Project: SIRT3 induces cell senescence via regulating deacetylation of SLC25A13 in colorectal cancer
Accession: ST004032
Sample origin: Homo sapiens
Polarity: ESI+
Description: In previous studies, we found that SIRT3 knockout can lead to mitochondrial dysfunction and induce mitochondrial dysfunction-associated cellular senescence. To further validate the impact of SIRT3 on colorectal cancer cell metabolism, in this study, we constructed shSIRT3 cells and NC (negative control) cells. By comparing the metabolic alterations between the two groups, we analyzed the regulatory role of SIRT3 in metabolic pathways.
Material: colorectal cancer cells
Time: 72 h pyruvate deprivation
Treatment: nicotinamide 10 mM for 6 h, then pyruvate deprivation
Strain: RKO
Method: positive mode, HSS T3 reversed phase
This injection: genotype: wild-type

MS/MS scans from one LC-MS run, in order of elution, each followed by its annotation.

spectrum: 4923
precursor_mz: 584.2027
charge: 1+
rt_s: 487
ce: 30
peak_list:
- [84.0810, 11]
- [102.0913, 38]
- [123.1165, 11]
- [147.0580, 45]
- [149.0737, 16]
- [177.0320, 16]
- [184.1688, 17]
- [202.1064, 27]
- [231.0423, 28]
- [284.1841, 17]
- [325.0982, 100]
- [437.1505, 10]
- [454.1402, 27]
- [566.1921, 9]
Formula only (level 4): C28H28F3N7O2S, [M+H]+.
Peak assignments: 566.1921 = C28H27F3N7OS+ (H2O lost); 454.1402 = C24H22F2N3O2S+ (C4H7FN4 lost); 325.0982 = C16H16F3N2S+; 202.1064 = C10H17FNS+; 184.1688 = C11H22NO+; 149.0737 = C5H13N2OS+; 147.0580 = C5H11N2OS+; 123.1165 = C9H15+; 102.0913 = C5H12NO+; 84.0810 = C5H10N+

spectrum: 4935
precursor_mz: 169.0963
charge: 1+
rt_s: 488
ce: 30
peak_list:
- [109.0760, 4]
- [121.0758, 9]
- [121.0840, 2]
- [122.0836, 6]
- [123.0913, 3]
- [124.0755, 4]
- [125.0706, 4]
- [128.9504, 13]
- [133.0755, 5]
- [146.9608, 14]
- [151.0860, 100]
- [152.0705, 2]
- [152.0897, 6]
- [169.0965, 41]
Likely formula C8H12N2O2 ([M+H]+, ion C8H13N2O2+). (p = 0.95).
Peak assignments: 169.0965 = C8H13N2O2+ precursor; 151.0860 = C8H11N2O+ (H2O lost); 133.0755 = C8H9N2+ (2 H2O lost); 125.0706 = C6H9N2O+ (C2H4O lost); 124.0755 = C7H10NO+ (CH3NO lost); 121.0758 = C7H9N2+ (CH4O2 lost); 109.0760 = C6H9N2+ (C2H4O2 lost)
Ranked candidates for C8H12N2O2 [M+H]+: 2-[5-(2-hydroxyethyl)pyrazin-2-yl]ethanol, OCCc1cnc(CCO)cn1: 0.05; Cc1cncc(CC(O)CO)n1 (in silico): 0.04; Cc1cnc(CC(O)CO)cn1 (in silico): 0.04; other: 0.87

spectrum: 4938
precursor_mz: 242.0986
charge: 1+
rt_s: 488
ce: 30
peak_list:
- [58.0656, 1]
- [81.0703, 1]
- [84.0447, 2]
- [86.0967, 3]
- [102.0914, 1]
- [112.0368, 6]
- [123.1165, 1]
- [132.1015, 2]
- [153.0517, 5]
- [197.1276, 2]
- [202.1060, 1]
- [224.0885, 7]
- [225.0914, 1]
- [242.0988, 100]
Composition C9H17NNaO5+; not identified further. (p = 1.00).
Peak assignments: 242.0988 = C9H17NNaO5+ precursor; 224.0885 = C9H15NNaO4+ (H2O lost); 153.0517 = C6H10NaO3+ (C3H7NO2 lost); 132.1015 = C6H14NO2+ (C3H3NaO3 lost); 112.0368 = C3H7NNaO2+ (C6H10O3 lost); 102.0914 = C5H12NO+ (C4H5NaO4 lost); 86.0967 = C5H12N+ (C4H5NaO5 lost); 84.0447 = C4H6NO+ (C5H11NaO4 lost); 81.0703 = C6H9+ (C3H8NNaO5 lost); 58.0656 = C3H8N+ (C6H9NaO5 lost)
